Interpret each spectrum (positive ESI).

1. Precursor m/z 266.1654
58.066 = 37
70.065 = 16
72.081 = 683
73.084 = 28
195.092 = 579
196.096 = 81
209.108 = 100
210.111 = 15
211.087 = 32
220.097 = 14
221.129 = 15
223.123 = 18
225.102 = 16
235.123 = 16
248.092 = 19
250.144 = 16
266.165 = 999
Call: Mirtazapine, C17H19N3, [M+H]+, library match (level 2). SMILES CN1CCN2c3ncccc3Cc3ccccc3C2C1 No standard was run, so an isomer is possible. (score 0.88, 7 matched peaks). Retention time: 2.5 min.

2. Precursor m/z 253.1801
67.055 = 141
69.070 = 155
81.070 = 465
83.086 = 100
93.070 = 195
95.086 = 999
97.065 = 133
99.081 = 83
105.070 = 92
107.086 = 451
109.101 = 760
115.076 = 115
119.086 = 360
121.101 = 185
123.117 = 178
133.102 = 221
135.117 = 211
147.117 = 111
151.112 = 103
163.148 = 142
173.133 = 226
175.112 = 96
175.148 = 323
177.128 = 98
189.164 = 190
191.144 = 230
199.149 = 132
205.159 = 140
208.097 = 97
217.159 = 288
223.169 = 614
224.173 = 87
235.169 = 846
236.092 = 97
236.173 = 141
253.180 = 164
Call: C15H25O3+; most likely C15H24O3 as [M+H]+. No structure assigned. (p = 0.88). Retention time: 2.5 min.

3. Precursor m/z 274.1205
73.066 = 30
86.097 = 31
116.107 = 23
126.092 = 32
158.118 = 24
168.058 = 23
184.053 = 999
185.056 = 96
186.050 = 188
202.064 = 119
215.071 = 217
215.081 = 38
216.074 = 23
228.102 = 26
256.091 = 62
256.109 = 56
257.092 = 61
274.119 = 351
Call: C13H21ClNO3+; most likely C13H20ClNO3 as [M+H]+. No structure assigned. Class: Benzene and substituted derivatives. (p = 0.92). Retention time: 2.5 min.

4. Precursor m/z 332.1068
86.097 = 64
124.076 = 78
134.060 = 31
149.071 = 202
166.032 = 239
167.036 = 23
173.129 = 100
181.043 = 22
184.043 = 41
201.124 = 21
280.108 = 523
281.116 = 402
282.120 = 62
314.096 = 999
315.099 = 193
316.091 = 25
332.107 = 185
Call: C16H18N3O3S+; most likely C16H17N3O3S as [M+H]+. No structure assigned. Class: Benzimidazoles. (p = 0.97). Retention time: 2.5 min.
Candidates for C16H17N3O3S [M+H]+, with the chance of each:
COc1ccc2nc(SCc3[nH]cc(C)c(=O)c3CO)[nH]c2c1 (in silico): 15%
COc1ccc2nc(S(=O)Cc3[nH]cc(C)c(=O)c3C)[nH]c2c1: 11%
none of these: 74%

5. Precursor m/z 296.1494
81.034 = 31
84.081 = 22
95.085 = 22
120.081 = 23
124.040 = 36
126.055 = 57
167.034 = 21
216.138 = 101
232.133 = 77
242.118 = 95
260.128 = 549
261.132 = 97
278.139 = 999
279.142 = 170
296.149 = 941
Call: C15H22NO5+; most likely C15H21NO5 as [M+H]+. No structure assigned. (p = 0.91). Retention time: 2.6 min.

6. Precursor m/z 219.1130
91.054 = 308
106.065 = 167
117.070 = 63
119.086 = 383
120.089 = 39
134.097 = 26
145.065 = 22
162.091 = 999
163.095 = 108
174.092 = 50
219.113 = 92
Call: Composition C12H15N2O2+; not identified further. (p = 0.94). Retention time: 2.6 min.
Candidates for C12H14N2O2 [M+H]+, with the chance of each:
Primidone, CCC1(c2ccccc2)C(O)=NCN=C1O: 26%
none of these: 74%

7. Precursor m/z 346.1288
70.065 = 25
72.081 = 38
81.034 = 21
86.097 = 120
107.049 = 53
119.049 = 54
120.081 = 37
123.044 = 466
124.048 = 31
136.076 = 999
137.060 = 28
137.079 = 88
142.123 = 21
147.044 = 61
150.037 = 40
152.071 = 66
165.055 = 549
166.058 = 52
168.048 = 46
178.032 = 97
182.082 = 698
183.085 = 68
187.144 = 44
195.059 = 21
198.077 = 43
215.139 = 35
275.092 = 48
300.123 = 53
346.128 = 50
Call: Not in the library, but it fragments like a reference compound (O=C(CCc1ccccc1)NC(Cc1ccc(O)cc1)C(=O)O) offset by +31.9898 = +O2. Ion C18H20NO6+, neutral C18H19NO6. Treat the relationship as a lead only. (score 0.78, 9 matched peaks). Retention time: 2.6 min.

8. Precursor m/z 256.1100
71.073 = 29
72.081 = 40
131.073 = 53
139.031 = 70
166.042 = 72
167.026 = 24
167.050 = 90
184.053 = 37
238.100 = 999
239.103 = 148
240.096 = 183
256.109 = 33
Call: Neutral formula C13H18ClNO2 ([M+H]+); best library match Radafaxine, SMILES O1CC(C)(C)NC(C)C1(O)c1cccc(Cl)c1. The isomer hydroxybupropion (CC(NC(C)(C)CO)C(=O)c1cccc(Cl)c1) fits about as well. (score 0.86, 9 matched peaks). Retention time: 2.6 min.

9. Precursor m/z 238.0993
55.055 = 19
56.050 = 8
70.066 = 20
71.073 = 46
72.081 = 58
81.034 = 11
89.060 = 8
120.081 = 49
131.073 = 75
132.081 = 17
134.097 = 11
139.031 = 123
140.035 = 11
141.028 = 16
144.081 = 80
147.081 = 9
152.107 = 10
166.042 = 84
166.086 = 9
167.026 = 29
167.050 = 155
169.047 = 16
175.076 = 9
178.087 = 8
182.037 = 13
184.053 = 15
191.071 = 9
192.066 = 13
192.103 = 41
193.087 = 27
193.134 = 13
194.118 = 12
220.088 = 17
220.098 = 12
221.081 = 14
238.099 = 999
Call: Composition C13H17ClNO+; not identified further. Class: Oxazinanes. (p = 1.00). Retention time: 2.6 min.

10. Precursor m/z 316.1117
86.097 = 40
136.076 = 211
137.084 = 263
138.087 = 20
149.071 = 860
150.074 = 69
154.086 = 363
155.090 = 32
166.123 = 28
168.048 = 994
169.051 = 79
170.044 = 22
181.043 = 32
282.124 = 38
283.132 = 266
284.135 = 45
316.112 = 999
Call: [M+H]+ of Omeprazole 4-desmethylthioether (C16H17N3O2S); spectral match. COc1ccc2[nH]c(SCc3[nH]cc(C)c(=O)c3C)nc2c1. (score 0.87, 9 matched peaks). Retention time: 2.7 min.

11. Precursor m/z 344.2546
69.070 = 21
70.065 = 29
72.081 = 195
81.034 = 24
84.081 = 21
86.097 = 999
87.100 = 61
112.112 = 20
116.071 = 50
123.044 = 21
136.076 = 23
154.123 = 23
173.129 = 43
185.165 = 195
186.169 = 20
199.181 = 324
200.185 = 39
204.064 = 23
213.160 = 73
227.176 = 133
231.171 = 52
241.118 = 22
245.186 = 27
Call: C17H34N3O4+; most likely C17H33N3O4 as [M+H]+. No structure assigned. Class: Polypeptides. (p = 0.93). Retention time: 2.7 min.

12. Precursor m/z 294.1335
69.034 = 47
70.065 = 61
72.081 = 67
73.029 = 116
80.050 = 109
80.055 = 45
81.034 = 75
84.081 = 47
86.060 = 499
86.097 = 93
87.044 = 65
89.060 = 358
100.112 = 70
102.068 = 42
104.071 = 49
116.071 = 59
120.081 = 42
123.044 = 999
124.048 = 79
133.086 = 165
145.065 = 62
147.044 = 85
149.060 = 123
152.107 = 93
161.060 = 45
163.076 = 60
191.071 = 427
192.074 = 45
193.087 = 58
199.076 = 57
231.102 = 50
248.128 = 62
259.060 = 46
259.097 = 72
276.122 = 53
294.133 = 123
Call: C15H20NO5+; most likely C15H19NO5 as [M+H]+. No structure assigned. (p = 0.89). Retention time: 2.7 min.

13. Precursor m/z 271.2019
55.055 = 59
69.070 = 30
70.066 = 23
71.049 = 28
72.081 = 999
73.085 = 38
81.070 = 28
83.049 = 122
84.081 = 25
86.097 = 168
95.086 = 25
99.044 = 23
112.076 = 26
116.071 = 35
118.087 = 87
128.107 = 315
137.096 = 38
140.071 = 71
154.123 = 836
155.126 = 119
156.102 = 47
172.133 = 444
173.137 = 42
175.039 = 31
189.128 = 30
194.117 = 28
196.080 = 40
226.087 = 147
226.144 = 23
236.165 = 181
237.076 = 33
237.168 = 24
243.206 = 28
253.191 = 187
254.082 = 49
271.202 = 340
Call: C14H27N2O3+; most likely C14H26N2O3 as [M+H]+. No structure assigned. Class: Carboxylic acids and derivatives. (p = 0.95). Retention time: 2.7 min.
Candidates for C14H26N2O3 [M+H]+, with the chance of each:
CC(C)C(N)C(=O)NCC1(CC(=O)O)CCCCC1: 30%
none of these: 70%

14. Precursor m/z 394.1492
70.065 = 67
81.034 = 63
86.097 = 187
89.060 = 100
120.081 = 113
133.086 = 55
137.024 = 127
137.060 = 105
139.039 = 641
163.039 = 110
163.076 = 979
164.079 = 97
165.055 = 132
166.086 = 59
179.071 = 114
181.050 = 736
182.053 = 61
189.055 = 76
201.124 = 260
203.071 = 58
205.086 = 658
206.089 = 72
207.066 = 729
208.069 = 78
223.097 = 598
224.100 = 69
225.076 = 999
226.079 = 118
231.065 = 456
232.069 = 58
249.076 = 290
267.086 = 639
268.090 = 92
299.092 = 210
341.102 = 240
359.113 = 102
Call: C19H24NO8+; most likely C19H20O8 as [M+NH4]+. No structure assigned. (p = 0.95). Retention time: 2.8 min.

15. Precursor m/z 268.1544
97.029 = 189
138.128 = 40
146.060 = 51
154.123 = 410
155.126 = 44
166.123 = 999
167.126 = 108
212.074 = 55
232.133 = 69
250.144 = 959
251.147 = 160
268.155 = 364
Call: Composition C14H22NO4+; not identified further. (p = 0.99). Retention time: 2.9 min.

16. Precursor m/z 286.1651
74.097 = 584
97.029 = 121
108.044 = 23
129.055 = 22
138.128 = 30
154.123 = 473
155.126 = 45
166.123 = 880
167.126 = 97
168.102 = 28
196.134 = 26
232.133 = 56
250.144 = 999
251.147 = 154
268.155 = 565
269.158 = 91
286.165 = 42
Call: C14H24NO5+; most likely C14H23NO5 as [M+H]+. No structure assigned. (p = 0.96). Retention time: 2.9 min.

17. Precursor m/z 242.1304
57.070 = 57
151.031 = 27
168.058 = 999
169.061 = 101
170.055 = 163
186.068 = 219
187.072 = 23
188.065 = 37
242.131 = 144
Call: [M+H]+ of C13H20ClNO: threo-Dihydrobupropion, CC(NC(C)(C)C)C(O)c1cccc(Cl)c1. (p = 0.96). Retention time: 3.0 min.
Candidates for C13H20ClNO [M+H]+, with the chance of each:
threo-Dihydrobupropion, CC(NC(C)(C)C)C(O)c1cccc(Cl)c1: 96%
none of these: 4%

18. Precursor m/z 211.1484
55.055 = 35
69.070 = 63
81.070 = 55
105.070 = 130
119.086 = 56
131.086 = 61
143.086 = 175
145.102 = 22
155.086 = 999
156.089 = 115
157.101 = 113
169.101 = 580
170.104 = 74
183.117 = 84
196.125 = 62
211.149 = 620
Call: Composition C16H19+; not identified further. (p = 0.99). Retention time: 3.0 min.
Candidates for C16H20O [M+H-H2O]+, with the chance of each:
13-methyl-4,4-bisnor-8,11,13-podocarpatrien-3-one, Cc1ccc2c(c1)CCC1CC(=O)CCC21C: 12%
none of these: 88%

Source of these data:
Organism or sample type: Homo sapiens
Instrument: Q Exactive
Preparation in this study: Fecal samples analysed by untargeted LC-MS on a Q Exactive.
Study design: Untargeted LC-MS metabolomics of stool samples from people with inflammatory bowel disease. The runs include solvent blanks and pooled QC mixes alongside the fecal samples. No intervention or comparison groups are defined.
Clinical group: inflammatory bowel disease
Material: feces
Title: IBD Stool Samples Metabolomics
Keywords: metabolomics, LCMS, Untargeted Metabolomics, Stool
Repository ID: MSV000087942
